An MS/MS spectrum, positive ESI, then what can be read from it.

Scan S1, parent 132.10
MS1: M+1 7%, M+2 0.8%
55.0174/2.8 C3H3O+ (C3H11NO lost)
55.0530/3.2
69.0697/6.7 C5H9+ (CH5NO2 lost)
73.0641/2.2 C4H9O+ (C2H5NO lost)
86.0963/100.0 C5H12N+ (CH2O2 lost)
90.9038/4.9
132.1017/25.1 precursor
Tentative: Leucine (C6H13NO2, [M+H]+), CC(C)CC(N)C(=O)O, or a close isomer. Observed at 2.5 min.

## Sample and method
Source: Mus musculus
Acquired on: ABI Sciex 5600 TripleTOF
Genotype: wild type
Treatment: none (chow diet)
Material: serum
Sample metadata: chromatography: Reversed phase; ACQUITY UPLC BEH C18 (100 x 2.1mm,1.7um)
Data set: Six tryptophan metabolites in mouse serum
